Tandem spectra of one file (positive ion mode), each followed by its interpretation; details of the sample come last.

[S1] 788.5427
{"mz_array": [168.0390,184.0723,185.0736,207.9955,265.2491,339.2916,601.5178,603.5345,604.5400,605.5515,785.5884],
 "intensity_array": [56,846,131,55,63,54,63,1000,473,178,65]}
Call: Fragments are those of a phosphatidylserine. Mass fits PS 36:2, C42H78NO10P, as [M+H]+. Sum composition; the individual chains are not resolved. Retention 547 s.
Annotated peaks: 605.5515 C39H73O4+; 603.5345 C39H71O4+; 601.5178 C39H69O4+

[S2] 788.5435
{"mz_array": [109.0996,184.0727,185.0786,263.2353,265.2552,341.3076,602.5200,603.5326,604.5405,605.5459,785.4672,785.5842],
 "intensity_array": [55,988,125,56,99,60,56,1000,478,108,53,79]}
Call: PS 36:2, C42H78NO10P, [M+H]+; phosphatidylserine by its class-specific fragments. Sum composition; the individual chains are not resolved. Retention 550 s.
Annotated peaks: 604.5405 C35H75NO4P+; 603.5326 C39H71O4+

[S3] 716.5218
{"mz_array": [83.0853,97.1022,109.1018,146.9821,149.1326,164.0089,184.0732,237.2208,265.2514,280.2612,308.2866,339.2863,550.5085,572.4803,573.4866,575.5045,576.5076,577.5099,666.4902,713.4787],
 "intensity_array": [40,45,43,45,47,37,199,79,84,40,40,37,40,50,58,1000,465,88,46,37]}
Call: Composition C39H75NO8P+; not identified further. Likely class: Glycerophospholipids. Estimated probability 1.00. Retention 571 s.
Annotated peaks: 575.5045 C37H67O4+; 573.4866 C37H65O4+; 572.4803 C33H67NO4P+; 265.2514 C18H33O+; 237.2208 C16H29O+; 184.0732 C5H15NO4P+; 149.1326 C11H17+; 109.1018 C8H13+; 97.1022 C7H13+; 83.0853 C6H11+

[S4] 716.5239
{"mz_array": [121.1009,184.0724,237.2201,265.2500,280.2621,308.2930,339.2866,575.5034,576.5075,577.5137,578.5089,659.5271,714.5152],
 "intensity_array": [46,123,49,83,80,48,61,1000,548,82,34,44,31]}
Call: Composition C39H75NO8P+; not identified further. Likely class: Glycerophospholipids. Estimated probability 1.00. Retention 573 s.
Annotated peaks: 575.5034 C37H67O4+; 184.0724 C9H12O4+•; 121.1009 C9H13+

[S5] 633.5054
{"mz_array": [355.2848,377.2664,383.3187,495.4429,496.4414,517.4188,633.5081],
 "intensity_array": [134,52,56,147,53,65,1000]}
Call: C37H70NaO6+; most likely C37H70O6 as [M+Na]+. No structure assigned. Likely class: Glycerolipids. Estimated probability 0.97. Retention 583 s.
Annotated peaks: 633.5081 C37H70NaO6+ precursor; 495.4429 C31H59O4+; 377.2664 C21H38NaO4+; 355.2848 C21H39O4+

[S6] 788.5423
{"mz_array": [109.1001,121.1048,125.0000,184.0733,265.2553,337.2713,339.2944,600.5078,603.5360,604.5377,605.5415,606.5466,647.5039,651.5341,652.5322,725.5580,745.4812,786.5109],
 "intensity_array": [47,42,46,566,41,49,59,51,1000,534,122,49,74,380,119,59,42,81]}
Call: Level 3: PS 36:2 | C42H78NO10P | [M+H]+. Retention 584 s.
Annotated peaks: 651.5341 C36H76O7P+; 603.5360 C39H71O4+

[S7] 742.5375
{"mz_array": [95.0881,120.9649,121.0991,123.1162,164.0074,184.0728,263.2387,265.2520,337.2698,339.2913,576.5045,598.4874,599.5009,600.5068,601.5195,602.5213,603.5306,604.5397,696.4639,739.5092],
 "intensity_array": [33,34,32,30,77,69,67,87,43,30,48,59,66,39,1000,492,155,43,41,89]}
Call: Composition C41H77NO8P+; not identified further. Likely class: Glycerophospholipids. Estimated probability 0.99. Retention 585 s.
Annotated peaks: 601.5195 C39H69O4+; 599.5009 C39H67O4+; 265.2520 C18H33O+; 184.0728 C5H15NO4P+

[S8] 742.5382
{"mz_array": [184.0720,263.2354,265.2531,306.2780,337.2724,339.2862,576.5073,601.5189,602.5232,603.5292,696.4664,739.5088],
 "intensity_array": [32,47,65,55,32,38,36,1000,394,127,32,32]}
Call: [M+H]+ of PE 36:3, C41H76NO8P (rule-based lipid annotation). Sum composition; the individual chains are not resolved. Retention 586 s.
Annotated peaks: 601.5189 C39H69O4+; 306.2780 C20H36NO+; 265.2531 C18H33O+

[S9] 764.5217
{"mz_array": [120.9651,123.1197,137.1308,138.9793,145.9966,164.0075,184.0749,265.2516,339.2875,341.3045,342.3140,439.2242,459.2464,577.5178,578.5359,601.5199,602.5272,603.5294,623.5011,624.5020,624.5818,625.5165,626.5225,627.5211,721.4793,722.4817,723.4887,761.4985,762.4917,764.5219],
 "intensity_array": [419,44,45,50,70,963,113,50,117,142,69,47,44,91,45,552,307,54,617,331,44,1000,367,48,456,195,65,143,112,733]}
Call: Composition C41H76NNaO8P+; not identified further. Likely class: Glycerophospholipids. Estimated probability 0.98. Retention 588 s.
Annotated peaks: 764.5219 C41H76NNaO8P+ precursor; 721.4793 C39H71NaO8P+; 623.5011 C39H68NaO4+; 601.5199 C39H69O4+; 459.2464 C21H41NaO7P+; 341.3045 C21H41O3+; 339.2875 C19H40NaO3+; 265.2516 C18H33O+; 184.0749 C12H10NO+; 164.0075 C2H8NNaO4P+; 138.9793 C2H4O5P+

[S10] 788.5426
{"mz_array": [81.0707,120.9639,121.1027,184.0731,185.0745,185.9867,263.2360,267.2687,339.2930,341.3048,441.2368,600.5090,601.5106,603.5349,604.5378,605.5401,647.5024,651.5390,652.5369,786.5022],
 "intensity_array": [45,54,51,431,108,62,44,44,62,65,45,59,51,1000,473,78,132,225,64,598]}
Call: [M+H]+ of PS 36:2, C42H78NO10P (rule-based lipid annotation). Retention 588 s.
Annotated peaks: 647.5024 C36H72O7P+; 603.5349 C39H71O4+; 600.5090 C35H71NO4P+; 341.3048 C21H41O3+; 267.2687 C18H35O+; 263.2360 C18H31O+; 81.0707 C6H9+

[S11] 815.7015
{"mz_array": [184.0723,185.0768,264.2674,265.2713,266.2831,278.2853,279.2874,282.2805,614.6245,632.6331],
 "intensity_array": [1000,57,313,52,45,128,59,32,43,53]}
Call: Fragments are those of a sphingomyelin. Mass fits SM 42:1;O2, C47H95N2O6P, as [M+H]+. Only the total of carbons and double bonds is known. Retention 612 s.
Annotated peaks: 632.6331 C42H82NO2+; 614.6245 C42H80NO+; 278.2853 C19H36N+; 266.2831 C18H36N+; 264.2674 C18H34N+

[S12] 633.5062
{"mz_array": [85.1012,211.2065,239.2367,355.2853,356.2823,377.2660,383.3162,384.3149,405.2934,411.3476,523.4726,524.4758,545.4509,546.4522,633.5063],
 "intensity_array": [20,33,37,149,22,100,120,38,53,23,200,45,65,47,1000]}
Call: C37H70NaO6+; most likely C37H70O6 as [M+Na]+. No structure assigned. Likely class: Glycerolipids. Estimated probability 1.00. Retention 614 s.
Annotated peaks: 633.5063 C37H70NaO6+ precursor; 523.4726 C33H63O4+; 411.3476 C25H47O4+; 383.3162 C23H43O4+; 377.2660 C21H38NaO4+; 355.2853 C21H39O4+; 239.2367 C16H31O+; 211.2065 C14H27O+; 85.1012 C6H13+

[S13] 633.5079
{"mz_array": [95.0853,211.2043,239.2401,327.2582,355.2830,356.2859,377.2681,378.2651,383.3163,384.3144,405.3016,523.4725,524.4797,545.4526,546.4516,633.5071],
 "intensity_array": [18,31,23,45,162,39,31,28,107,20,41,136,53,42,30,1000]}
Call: C37H70NaO6+; most likely C37H70O6 as [M+Na]+. No structure assigned. Likely class: Glycerolipids. Estimated probability 1.00. Retention 615 s.
Annotated peaks: 633.5071 C37H70NaO6+ precursor; 545.4526 C33H62NaO4+; 523.4725 C33H63O4+; 383.3163 C23H43O4+; 377.2681 C21H38NaO4+; 95.0853 C7H11+

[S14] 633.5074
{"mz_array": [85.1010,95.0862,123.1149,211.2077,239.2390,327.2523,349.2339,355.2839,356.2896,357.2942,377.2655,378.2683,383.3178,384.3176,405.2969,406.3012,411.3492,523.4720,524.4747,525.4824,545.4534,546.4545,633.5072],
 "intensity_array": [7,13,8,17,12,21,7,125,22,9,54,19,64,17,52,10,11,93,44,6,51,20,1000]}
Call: C37H70NaO6+; most likely C37H70O6 as [M+Na]+. No structure assigned. Likely class: Glycerolipids. Estimated probability 1.00. Retention 620 s.
Annotated peaks: 633.5072 C37H70NaO6+ precursor; 545.4534 C33H62NaO4+; 405.2969 C23H42NaO4+; 377.2655 C21H38NaO4+; 355.2839 C21H39O4+; 349.2339 C19H34NaO4+; 327.2523 C19H35O4+; 95.0862 C7H11+; 85.1010 C6H13+

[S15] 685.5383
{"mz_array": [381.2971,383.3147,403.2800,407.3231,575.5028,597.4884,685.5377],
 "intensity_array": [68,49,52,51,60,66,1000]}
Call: C41H74NaO6+; most likely C41H74O6 as [M+Na]+. No structure assigned. Likely class: Glycerolipids. Estimated probability 0.97. Retention 634 s.
Annotated peaks: 685.5377 C41H74NaO6+ precursor; 381.2971 C21H42NaO4+

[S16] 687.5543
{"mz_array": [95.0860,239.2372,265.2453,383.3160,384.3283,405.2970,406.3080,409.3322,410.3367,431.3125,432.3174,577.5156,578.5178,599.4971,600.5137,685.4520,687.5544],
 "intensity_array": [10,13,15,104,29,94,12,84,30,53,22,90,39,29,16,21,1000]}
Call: C41H76NaO6+; most likely C41H76O6 as [M+Na]+. No structure assigned. Likely class: Glycerolipids. Estimated probability 0.96. Retention 744 s.
Annotated peaks: 687.5544 C41H76NaO6+ precursor; 600.5137 C39H68O4+•; 577.5156 C35H70NaO4+; 431.3125 C25H44NaO4+; 409.3322 C25H45O4+; 406.3080 C25H42O4+•; 405.2970 C23H42NaO4+; 383.3160 C23H43O4+; 239.2372 C16H31O+; 95.0860 C7H11+

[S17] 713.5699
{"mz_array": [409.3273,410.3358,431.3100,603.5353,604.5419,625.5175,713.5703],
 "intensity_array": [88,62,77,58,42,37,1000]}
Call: C43H78NaO6+; most likely C43H78O6 as [M+Na]+. No structure assigned. Likely class: Glycerolipids. Estimated probability 0.98. Retention 745 s.
Annotated peaks: 713.5703 C43H78NaO6+ precursor; 409.3273 C23H46NaO4+

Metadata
MS platform: maXis
Method: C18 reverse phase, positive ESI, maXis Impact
Run type: blank
Project: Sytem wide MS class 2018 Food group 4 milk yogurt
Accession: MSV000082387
